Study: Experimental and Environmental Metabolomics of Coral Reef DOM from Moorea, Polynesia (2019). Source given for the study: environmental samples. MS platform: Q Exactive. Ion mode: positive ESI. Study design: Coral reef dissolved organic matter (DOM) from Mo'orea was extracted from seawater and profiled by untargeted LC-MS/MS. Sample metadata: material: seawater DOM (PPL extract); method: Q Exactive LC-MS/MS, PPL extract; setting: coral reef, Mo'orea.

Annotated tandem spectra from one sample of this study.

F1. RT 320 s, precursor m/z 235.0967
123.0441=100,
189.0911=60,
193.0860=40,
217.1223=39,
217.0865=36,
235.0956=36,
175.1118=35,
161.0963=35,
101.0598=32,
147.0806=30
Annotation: The ion is C13H15O4+. (p = 1.00).
Peaks: 101.0598 C5H9O2+; 123.0441 C7H7O2+; 147.0806 C10H11O+ (loss of C3H4O3); 161.0963 C11H13O+ (loss of C2H2O3); 189.0911 C12H13O2+ (loss of CH2O2); 193.0860 C11H13O3+ (loss of C2H2O); 217.0865 C13H13O3+ (loss of H2O); 235.0956 C13H15O4+ (precursor)

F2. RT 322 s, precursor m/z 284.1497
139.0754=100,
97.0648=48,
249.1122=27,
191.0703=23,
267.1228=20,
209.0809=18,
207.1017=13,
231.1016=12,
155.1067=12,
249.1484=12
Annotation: Ion C14H22NO5+, likely [M+NH4]+ of C14H18O5; structure open. (p = 0.99).
Peaks: 97.0648 C6H9O+; 139.0754 C8H11O2+; 155.1067 C9H15O2+; 191.0703 C11H11O3+ (loss of C3H11NO2); 207.1017 C12H15O3+ (loss of C2H7NO2); 209.0809 C11H13O4+ (loss of C3H9NO); 231.1016 C14H15O3+ (loss of 2 H2O + NH3); 249.1122 C14H17O4+ (loss of H2O + NH3); 267.1228 C14H19O5+ (loss of NH3)

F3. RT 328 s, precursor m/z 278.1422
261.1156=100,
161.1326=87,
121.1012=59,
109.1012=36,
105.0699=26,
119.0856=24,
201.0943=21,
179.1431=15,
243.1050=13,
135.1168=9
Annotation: Ion C12H24NO4S+, likely [M+NH4]+ of C12H20O4S; structure open. (p = 0.87).
Peaks: 105.0699 C8H9+; 109.1012 C8H13+; 119.0856 C9H11+; 135.1168 C10H15+; 179.1431 C12H19O+ (loss of H5NO3S); 201.0943 C10H17O2S+ (loss of C2H7NO2); 243.1050 C12H19O3S+ (loss of H2O + NH3); 261.1156 C12H21O4S+ (loss of NH3)

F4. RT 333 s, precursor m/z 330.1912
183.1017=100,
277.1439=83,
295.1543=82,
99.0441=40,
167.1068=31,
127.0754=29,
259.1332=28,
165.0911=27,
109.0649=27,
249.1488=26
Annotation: Ion C16H28NO6+, likely [M+NH4]+ of C16H24O6; structure open. (p = 1.00).
Peaks: 99.0441 C5H7O2+; 109.0649 C7H9O+; 127.0754 C7H11O2+; 165.0911 C10H13O2+; 167.1068 C10H15O2+; 183.1017 C10H15O3+; 249.1488 C15H21O3+ (loss of CH7NO3); 259.1332 C16H19O3+ (loss of H9NO3); 277.1439 C16H21O4+ (loss of 2 H2O + NH3); 295.1543 C16H23O5+ (loss of H2O + NH3)

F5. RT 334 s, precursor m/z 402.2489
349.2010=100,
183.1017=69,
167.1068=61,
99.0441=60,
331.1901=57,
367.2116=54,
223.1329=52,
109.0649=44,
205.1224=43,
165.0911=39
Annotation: Ion C20H36NO7+, likely [M+NH4]+ of C20H32O7; structure open. (p = 0.90).
Peaks: 99.0441 C5H7O2+; 109.0649 C7H9O+; 165.0911 C10H13O2+; 167.1068 C10H15O2+; 183.1017 C10H15O3+; 205.1224 C13H17O2+; 223.1329 C13H19O3+; 331.1901 C20H27O4+ (loss of H9NO3); 349.2010 C20H29O5+ (loss of 2 H2O + NH3); 367.2116 C20H31O6+ (loss of H2O + NH3)

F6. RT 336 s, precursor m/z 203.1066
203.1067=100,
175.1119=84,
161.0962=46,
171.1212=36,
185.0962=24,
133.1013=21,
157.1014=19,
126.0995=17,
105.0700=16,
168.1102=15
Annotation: The ion is C13H15O2+. (p = 0.99).
Peaks: 105.0700 C8H9+ (loss of C5H6O2); 157.1014 C12H13+ (loss of CH2O2); 161.0962 C11H13O+ (loss of C2H2O); 175.1119 C12H15O+ (loss of CO); 185.0962 C13H13O+ (loss of H2O); 203.1067 C13H15O2+ (precursor)

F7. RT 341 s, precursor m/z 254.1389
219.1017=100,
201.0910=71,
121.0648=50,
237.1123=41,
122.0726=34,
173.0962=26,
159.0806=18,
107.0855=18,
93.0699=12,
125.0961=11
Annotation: Ion formula probably C13H20NO4+. (p = 0.53).
Peaks: 93.0699 C7H9+; 107.0855 C8H11+; 121.0648 C8H9O+; 122.0726 C8H10O+•; 125.0961 C8H13O+; 159.0806 C11H11O+ (loss of C2H9NO3); 173.0962 C12H13O+ (loss of CH7NO3); 201.0910 C13H13O2+ (loss of 2 H2O + NH3); 219.1017 C13H15O3+ (loss of H2O + NH3); 237.1123 C13H17O4+ (loss of NH3)

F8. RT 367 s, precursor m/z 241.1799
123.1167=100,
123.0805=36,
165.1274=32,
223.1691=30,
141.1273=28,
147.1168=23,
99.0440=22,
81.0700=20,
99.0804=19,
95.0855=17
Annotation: Ion C14H25O3+, likely [M+H]+ of C14H24O3; structure open. (p = 0.86).
Peaks: 81.0700 C6H9+; 95.0855 C7H11+; 99.0440 C5H7O2+; 99.0804 C6H11O+; 123.1167 C9H15+; 141.1273 C9H17O+; 147.1168 C11H15+ (loss of C3H10O3); 165.1274 C11H17O+ (loss of C3H8O2); 223.1691 C14H23O2+ (loss of H2O)

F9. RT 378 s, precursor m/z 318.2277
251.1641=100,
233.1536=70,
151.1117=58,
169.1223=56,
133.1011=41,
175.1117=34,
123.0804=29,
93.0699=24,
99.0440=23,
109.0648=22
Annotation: Ion C16H32NO5+, likely [M+NH4]+ of C16H28O5; structure open. (p = 0.91).
Peaks: 93.0699 C7H9+; 99.0440 C5H7O2+; 109.0648 C7H9O+; 151.1117 C10H15O+; 169.1223 C10H17O2+; 233.1536 C15H21O2+ (loss of CH11NO3); 251.1641 C15H23O3+ (loss of CH9NO2)

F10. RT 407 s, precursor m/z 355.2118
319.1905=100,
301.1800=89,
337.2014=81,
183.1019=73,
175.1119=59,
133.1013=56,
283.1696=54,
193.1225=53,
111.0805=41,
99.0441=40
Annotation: The ion is C19H31O6+. (p = 0.97).
Peaks: 99.0441 C5H7O2+; 111.0805 C7H11O+; 175.1119 C12H15O+; 183.1019 C10H15O3+; 193.1225 C12H17O2+; 283.1696 C19H23O2+ (loss of H8O4); 301.1800 C19H25O3+ (loss of 3 H2O); 319.1905 C19H27O4+ (loss of 2 H2O); 337.2014 C19H29O5+ (loss of H2O)

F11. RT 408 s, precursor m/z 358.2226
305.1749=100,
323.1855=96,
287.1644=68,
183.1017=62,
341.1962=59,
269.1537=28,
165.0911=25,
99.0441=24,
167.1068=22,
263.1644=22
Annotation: Ion C18H32NO6+, likely [M+NH4]+ of C18H28O6; structure open. (p = 0.99).
Peaks: 99.0441 C5H7O2+; 165.0911 C10H13O2+; 167.1068 C10H15O2+; 183.1017 C10H15O3+; 263.1644 C16H23O3+ (loss of C2H9NO3); 269.1537 C18H21O2+ (loss of H11NO4); 287.1644 C18H23O3+ (loss of H9NO3); 305.1749 C18H25O4+ (loss of 2 H2O + NH3); 323.1855 C18H27O5+ (loss of H2O + NH3); 341.1962 C18H29O6+ (loss of NH3)

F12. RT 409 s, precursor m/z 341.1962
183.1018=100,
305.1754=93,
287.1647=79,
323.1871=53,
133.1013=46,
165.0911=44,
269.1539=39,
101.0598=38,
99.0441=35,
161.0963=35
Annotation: The ion is C18H29O6+. (p = 0.99) May be an in-source fragment of F11.
Peaks: 99.0441 C5H7O2+; 101.0598 C5H9O2+; 161.0963 C11H13O+; 165.0911 C10H13O2+; 183.1018 C10H15O3+; 269.1539 C18H21O2+ (loss of H8O4); 287.1647 C18H23O3+ (loss of 3 H2O); 305.1754 C18H25O4+ (loss of 2 H2O)

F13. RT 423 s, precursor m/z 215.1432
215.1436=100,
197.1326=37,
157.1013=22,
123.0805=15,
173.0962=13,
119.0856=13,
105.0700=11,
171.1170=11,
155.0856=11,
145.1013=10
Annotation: The ion is C15H19O+. Likely class: Prenol lipids. (p = 1.00).
Peaks: 105.0700 C8H9+; 119.0856 C9H11+ (loss of C6H8O); 155.0856 C12H11+ (loss of C3H8O); 157.1013 C12H13+ (loss of C3H6O); 171.1170 C13H15+ (loss of C2H4O); 173.0962 C12H13O+ (loss of C3H6); 197.1326 C15H17+ (loss of H2O); 215.1436 C15H19O+ (precursor)

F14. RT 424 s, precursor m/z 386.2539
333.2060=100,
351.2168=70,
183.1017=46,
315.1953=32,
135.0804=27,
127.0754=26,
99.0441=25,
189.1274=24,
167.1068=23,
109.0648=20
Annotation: Ion C20H36NO6+, likely [M+NH4]+ of C20H32O6; structure open. (p = 0.99).
Peaks: 99.0441 C5H7O2+; 109.0648 C7H9O+; 127.0754 C7H11O2+; 167.1068 C10H15O2+; 183.1017 C10H15O3+; 189.1274 C13H17O+; 315.1953 C20H27O3+ (loss of H9NO3); 333.2060 C20H29O4+ (loss of 2 H2O + NH3); 351.2168 C20H31O5+ (loss of H2O + NH3)

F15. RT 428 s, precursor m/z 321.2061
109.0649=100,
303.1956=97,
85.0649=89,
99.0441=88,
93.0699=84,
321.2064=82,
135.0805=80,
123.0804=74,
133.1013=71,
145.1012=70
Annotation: The ion is C19H29O4+. (p = 1.00).
Peaks: 85.0649 C5H9O+; 93.0699 C7H9+; 99.0441 C5H7O2+; 109.0649 C7H9O+; 303.1956 C19H27O3+ (loss of H2O); 321.2064 C19H29O4+ (precursor)

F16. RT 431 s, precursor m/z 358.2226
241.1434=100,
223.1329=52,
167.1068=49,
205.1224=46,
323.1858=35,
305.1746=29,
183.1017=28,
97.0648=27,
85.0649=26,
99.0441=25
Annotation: Ion C18H32NO6+, likely [M+NH4]+ of C18H28O6; structure open. (p = 0.99).
Peaks: 85.0649 C5H9O+; 97.0648 C6H9O+; 99.0441 C5H7O2+; 167.1068 C10H15O2+; 183.1017 C10H15O3+; 223.1329 C13H19O3+; 241.1434 C13H21O4+; 305.1746 C18H25O4+ (loss of 2 H2O + NH3); 323.1858 C18H27O5+ (loss of H2O + NH3)

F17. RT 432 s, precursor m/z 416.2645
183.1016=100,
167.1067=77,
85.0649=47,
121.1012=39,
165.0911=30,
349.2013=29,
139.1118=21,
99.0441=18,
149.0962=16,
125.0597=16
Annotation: Ion C21H38NO7+, likely [M+NH4]+ of C21H34O7; structure open. (p = 0.99).
Peaks: 85.0649 C5H9O+; 99.0441 C5H7O2+; 125.0597 C7H9O2+; 139.1118 C9H15O+; 165.0911 C10H13O2+; 167.1067 C10H15O2+; 183.1016 C10H15O3+; 349.2013 C20H29O5+ (loss of CH9NO2)

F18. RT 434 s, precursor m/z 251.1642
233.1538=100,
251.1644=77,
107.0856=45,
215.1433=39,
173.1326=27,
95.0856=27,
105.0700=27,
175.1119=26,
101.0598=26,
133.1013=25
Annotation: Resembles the [M+H]+ spectrum of 7-methylidene-10-oxo-4-propan-2-ylundec-5-enoic acid (C=C(C=CC(CCC(=O)O)C(C)C)CCC(C)=O, m/z 253.1798); the precursor differs by -H2. (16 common, 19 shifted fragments) Ion C15H23O3+, neutral C15H22O3. Treat the relationship as a lead only.
Peaks: 95.0856 C7H11+; 101.0598 C5H9O2+; 105.0700 C8H9+; 107.0856 C8H11+; 173.1326 C13H17+ (loss of C2H6O3); 175.1119 C12H15O+ (loss of C3H8O2); 215.1433 C15H19O+ (loss of 2 H2O); 233.1538 C15H21O2+ (loss of H2O); 251.1644 C15H23O3+ (precursor)

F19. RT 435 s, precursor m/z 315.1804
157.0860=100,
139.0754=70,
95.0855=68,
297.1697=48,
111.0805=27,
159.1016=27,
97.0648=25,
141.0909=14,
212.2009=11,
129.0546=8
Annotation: The ion is C16H27O6+. (p = 1.00).
Peaks: 95.0855 C7H11+; 97.0648 C6H9O+; 111.0805 C7H11O+; 129.0546 C6H9O3+; 139.0754 C8H11O2+; 141.0909 C8H13O2+; 157.0860 C8H13O3+; 159.1016 C8H15O3+; 297.1697 C16H25O5+ (loss of H2O)

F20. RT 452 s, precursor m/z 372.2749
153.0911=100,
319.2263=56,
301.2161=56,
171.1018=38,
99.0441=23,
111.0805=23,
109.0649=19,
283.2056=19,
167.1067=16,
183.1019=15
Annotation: Ion C20H38NO5+, likely [M+NH4]+ of C20H34O5; structure open. (p = 0.96).
Peaks: 99.0441 C5H7O2+; 109.0649 C7H9O+; 111.0805 C7H11O+; 153.0911 C9H13O2+; 167.1067 C10H15O2+; 171.1018 C9H15O3+; 183.1019 C10H15O3+; 283.2056 C20H27O+ (loss of H11NO4); 301.2161 C20H29O2+ (loss of H9NO3); 319.2263 C20H31O3+ (loss of 2 H2O + NH3)

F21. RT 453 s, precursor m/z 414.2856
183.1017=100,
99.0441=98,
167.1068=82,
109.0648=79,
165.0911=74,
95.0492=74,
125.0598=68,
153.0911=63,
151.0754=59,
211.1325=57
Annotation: Ion C22H40NO6+, likely [M+NH4]+ of C22H36O6; structure open. (p = 0.91).
Peaks: 95.0492 C6H7O+; 99.0441 C5H7O2+; 109.0648 C7H9O+; 125.0598 C7H9O2+; 151.0754 C9H11O2+; 153.0911 C9H13O2+; 165.0911 C10H13O2+; 167.1068 C10H15O2+; 183.1017 C10H15O3+; 211.1325 C12H19O3+

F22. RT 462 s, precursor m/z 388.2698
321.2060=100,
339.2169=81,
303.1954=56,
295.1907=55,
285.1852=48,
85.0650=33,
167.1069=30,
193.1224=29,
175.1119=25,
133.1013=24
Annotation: Ion C20H38NO6+, likely [M+NH4]+ of C20H34O6; structure open. (p = 0.98).
Peaks: 85.0650 C5H9O+; 167.1069 C10H15O2+; 175.1119 C12H15O+; 193.1224 C12H17O2+; 285.1852 C19H25O2+; 295.1907 C17H27O4+ (loss of C3H11NO2); 303.1954 C19H27O3+ (loss of CH11NO3); 321.2060 C19H29O4+ (loss of CH9NO2); 339.2169 C19H31O5+ (loss of CH7NO)

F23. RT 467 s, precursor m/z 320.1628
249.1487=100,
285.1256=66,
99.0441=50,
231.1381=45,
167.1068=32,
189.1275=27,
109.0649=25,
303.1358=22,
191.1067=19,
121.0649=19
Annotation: The ion is C15H27ClNO4+. (p = 0.91).
Peaks: 99.0441 C5H7O2+; 109.0649 C7H9O+; 121.0649 C8H9O+; 167.1068 C10H15O2+; 189.1275 C13H17O+; 191.1067 C12H15O2+; 285.1256 C15H22ClO3+ (loss of H2O + NH3); 303.1358 C15H24ClO4+ (loss of NH3)

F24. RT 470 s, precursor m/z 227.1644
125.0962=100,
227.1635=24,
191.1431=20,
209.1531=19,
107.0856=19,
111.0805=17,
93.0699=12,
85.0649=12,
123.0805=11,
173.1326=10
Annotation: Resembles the [M+H-H2O]+ spectrum of 10-Hydroxydecanoic acid (O=C(O)CCCCCCCCCO, m/z 171.1380); the precursor differs by +C3H4O. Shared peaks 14, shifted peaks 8. Ion formula C13H23O3+. Treat the relationship as a lead only.
Peaks: 85.0649 C5H9O+; 93.0699 C7H9+; 107.0856 C8H11+; 111.0805 C7H11O+; 125.0962 C8H13O+; 191.1431 C13H19O+ (loss of 2 H2O); 209.1531 C13H21O2+ (loss of H2O); 227.1635 C13H23O3+ (precursor)

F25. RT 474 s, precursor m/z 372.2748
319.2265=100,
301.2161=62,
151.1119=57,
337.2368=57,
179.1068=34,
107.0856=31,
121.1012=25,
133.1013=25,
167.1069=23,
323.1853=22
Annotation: Ion C20H38NO5+, likely [M+NH4]+ of C20H34O5; structure open. (p = 0.99).
Peaks: 107.0856 C8H11+; 151.1119 C10H15O+; 167.1069 C10H15O2+; 179.1068 C11H15O2+; 301.2161 C20H29O2+ (loss of H9NO3); 319.2265 C20H31O3+ (loss of 2 H2O + NH3); 337.2368 C20H33O4+ (loss of H2O + NH3)

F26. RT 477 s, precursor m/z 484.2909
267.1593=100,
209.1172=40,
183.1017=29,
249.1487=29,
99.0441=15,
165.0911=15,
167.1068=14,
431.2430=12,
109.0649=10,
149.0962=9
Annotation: Ion C25H42NO8+, likely [M+NH4]+ of C25H38O8; structure open. (p = 0.96).
Peaks: 99.0441 C5H7O2+; 109.0649 C7H9O+; 165.0911 C10H13O2+; 167.1068 C10H15O2+; 183.1017 C10H15O3+; 209.1172 C12H17O3+; 249.1487 C15H21O3+; 267.1593 C15H23O4+; 431.2430 C25H35O6+ (loss of 2 H2O + NH3)

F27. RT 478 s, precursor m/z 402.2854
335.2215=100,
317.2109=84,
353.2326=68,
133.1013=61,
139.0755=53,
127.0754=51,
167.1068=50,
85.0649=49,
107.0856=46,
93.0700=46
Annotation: Ion C21H40NO6+, likely [M+NH4]+ of C21H36O6; structure open. (p = 0.94).
Peaks: 85.0649 C5H9O+; 93.0700 C7H9+; 107.0856 C8H11+; 127.0754 C7H11O2+; 139.0755 C8H11O2+; 167.1068 C10H15O2+; 317.2109 C20H29O3+ (loss of CH11NO3); 335.2215 C20H31O4+ (loss of CH9NO2); 353.2326 C20H33O5+ (loss of CH7NO)

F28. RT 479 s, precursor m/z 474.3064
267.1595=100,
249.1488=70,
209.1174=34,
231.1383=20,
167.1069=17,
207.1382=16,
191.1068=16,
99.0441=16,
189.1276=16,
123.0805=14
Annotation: Ion C24H44NO8+, likely [M+NH4]+ of C24H40O8; structure open. (p = 0.90).
Peaks: 99.0441 C5H7O2+; 167.1069 C10H15O2+; 189.1276 C13H17O+; 191.1068 C12H15O2+; 207.1382 C13H19O2+; 209.1174 C12H17O3+; 231.1383 C15H19O2+; 249.1488 C15H21O3+; 267.1595 C15H23O4+

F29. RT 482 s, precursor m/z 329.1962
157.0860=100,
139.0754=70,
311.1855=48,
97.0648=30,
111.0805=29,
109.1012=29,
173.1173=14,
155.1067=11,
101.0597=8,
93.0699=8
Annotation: The ion is C17H29O6+. (p = 1.00).
Peaks: 93.0699 C7H9+; 97.0648 C6H9O+; 101.0597 C5H9O2+; 109.1012 C8H13+; 111.0805 C7H11O+; 139.0754 C8H11O2+; 155.1067 C9H15O2+; 157.0860 C8H13O3+; 173.1173 C9H17O3+; 311.1855 C17H27O5+ (loss of H2O)

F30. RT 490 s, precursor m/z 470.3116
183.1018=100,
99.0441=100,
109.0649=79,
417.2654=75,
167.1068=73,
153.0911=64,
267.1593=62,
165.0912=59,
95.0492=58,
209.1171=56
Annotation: Ion C25H44NO7+, likely [M+NH4]+ of C25H40O7; structure open. (p = 0.90).
Peaks: 95.0492 C6H7O+; 99.0441 C5H7O2+; 109.0649 C7H9O+; 153.0911 C9H13O2+; 165.0912 C10H13O2+; 167.1068 C10H15O2+; 183.1018 C10H15O3+; 209.1171 C12H17O3+; 267.1593 C15H23O4+

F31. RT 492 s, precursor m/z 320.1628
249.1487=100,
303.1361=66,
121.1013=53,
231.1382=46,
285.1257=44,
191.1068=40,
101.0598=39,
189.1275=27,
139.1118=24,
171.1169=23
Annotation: The ion is C15H27ClNO4+. (p = 0.91).
Peaks: 101.0598 C5H9O2+; 139.1118 C9H15O+; 171.1169 C13H15+; 189.1275 C13H17O+; 191.1068 C12H15O2+; 285.1257 C15H22ClO3+ (loss of H2O + NH3); 303.1361 C15H24ClO4+ (loss of NH3)

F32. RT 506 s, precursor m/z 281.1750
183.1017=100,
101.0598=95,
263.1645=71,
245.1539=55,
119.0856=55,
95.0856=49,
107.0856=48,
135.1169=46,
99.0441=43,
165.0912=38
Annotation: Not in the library, but it fragments like 7-methylidene-10-oxo-4-propan-2-ylundec-5-enoic acid (C=C(C=CC(CCC(=O)O)C(C)C)CCC(C)=O) offset by +27.9949 = +CO. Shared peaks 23, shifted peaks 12. Ion C16H25O4+, neutral C16H24O4. The formula is firmer than the structure.
Peaks: 95.0856 C7H11+; 99.0441 C5H7O2+; 101.0598 C5H9O2+; 107.0856 C8H11+; 119.0856 C9H11+; 135.1169 C10H15+; 165.0912 C10H13O2+; 245.1539 C16H21O2+ (loss of 2 H2O); 263.1645 C16H23O3+ (loss of H2O)

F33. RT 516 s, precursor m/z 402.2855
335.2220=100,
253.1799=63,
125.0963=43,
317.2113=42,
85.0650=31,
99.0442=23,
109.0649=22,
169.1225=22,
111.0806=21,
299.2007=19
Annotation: Ion C21H40NO6+, likely [M+NH4]+ of C21H36O6; structure open. (p = 0.90).
Peaks: 85.0650 C5H9O+; 99.0442 C5H7O2+; 109.0649 C7H9O+; 111.0806 C7H11O+; 125.0963 C8H13O+; 169.1225 C10H17O2+; 253.1799 C15H25O3+; 299.2007 C20H27O2+; 317.2113 C20H29O3+ (loss of CH11NO3); 335.2220 C20H31O4+ (loss of CH9NO2)

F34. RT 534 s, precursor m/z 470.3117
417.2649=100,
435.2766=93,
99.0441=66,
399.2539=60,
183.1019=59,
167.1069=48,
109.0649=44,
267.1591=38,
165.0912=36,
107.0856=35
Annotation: Ion C25H44NO7+, likely [M+NH4]+ of C25H40O7; structure open. (p = 0.90).
Peaks: 99.0441 C5H7O2+; 107.0856 C8H11+; 109.0649 C7H9O+; 165.0912 C10H13O2+; 167.1069 C10H15O2+; 183.1019 C10H15O3+; 267.1591 C15H23O4+; 399.2539 C25H35O4+ (loss of H9NO3); 417.2649 C25H37O5+ (loss of 2 H2O + NH3)

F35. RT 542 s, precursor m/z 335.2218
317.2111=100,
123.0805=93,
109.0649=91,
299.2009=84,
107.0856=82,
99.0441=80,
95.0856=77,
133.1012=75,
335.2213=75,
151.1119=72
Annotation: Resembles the [M+H-2H2O]+ spectrum of FA 18:2;O3 (m/z 293.2111); the precursor differs by +C2H2O. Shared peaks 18, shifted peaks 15. Ion formula C20H31O4+. The formula is firmer than the structure.
Peaks: 95.0856 C7H11+; 107.0856 C8H11+; 109.0649 C7H9O+; 151.1119 C10H15O+; 299.2009 C20H27O2+ (loss of 2 H2O); 317.2111 C20H29O3+ (loss of H2O); 335.2213 C20H31O4+ (precursor)

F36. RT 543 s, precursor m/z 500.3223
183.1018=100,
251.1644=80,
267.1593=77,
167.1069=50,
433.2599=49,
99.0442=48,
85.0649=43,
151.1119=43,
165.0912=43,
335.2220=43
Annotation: Ion C26H46NO8+, likely [M+NH4]+ of C26H42O8; structure open. (p = 0.91).
Peaks: 85.0649 C5H9O+; 99.0442 C5H7O2+; 151.1119 C10H15O+; 165.0912 C10H13O2+; 167.1069 C10H15O2+; 183.1018 C10H15O3+; 251.1644 C15H23O3+; 267.1593 C15H23O4+; 335.2220 C20H31O4+; 433.2599 C25H37O6+ (loss of CH9NO2)

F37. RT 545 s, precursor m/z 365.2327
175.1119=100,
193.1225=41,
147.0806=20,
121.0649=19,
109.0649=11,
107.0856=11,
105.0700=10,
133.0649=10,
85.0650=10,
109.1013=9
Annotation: Ion C21H33O5+, likely [M+H]+ of C21H32O5; structure open. (p = 0.85).
Peaks: 85.0650 C5H9O+; 105.0700 C8H9+; 107.0856 C8H11+; 109.0649 C7H9O+; 109.1013 C8H13+; 121.0649 C8H9O+; 133.0649 C9H9O+; 147.0806 C10H11O+; 175.1119 C12H15O+; 193.1225 C12H17O2+
Structure candidates for C21H32O5 [M+H]+, most likely first: Pteridic acid A, CCC1C=CC2(OC1C)OC(C(C)C=CC=CC(=O)O)C(C)C(O)C2C: 0.10; CC1CC2CC3(C)OC3C3(C)OOC(C)(C)C3=CCC3(C)CCC1(O2)O3: 0.04; not listed: 0.86

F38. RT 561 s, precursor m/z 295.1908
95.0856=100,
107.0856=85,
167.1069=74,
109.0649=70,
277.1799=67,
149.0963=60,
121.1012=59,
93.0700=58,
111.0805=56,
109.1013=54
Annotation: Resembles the [M+H-H2O]+ spectrum of FA 18:3;O2 (m/z 293.2111); the precursor differs by +O -CH2. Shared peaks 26, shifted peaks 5. That gives C17H27O4+. The scaffold is a hypothesis.
Peaks: 93.0700 C7H9+; 95.0856 C7H11+; 107.0856 C8H11+; 109.0649 C7H9O+; 109.1013 C8H13+; 111.0805 C7H11O+; 277.1799 C17H25O3+ (loss of H2O)
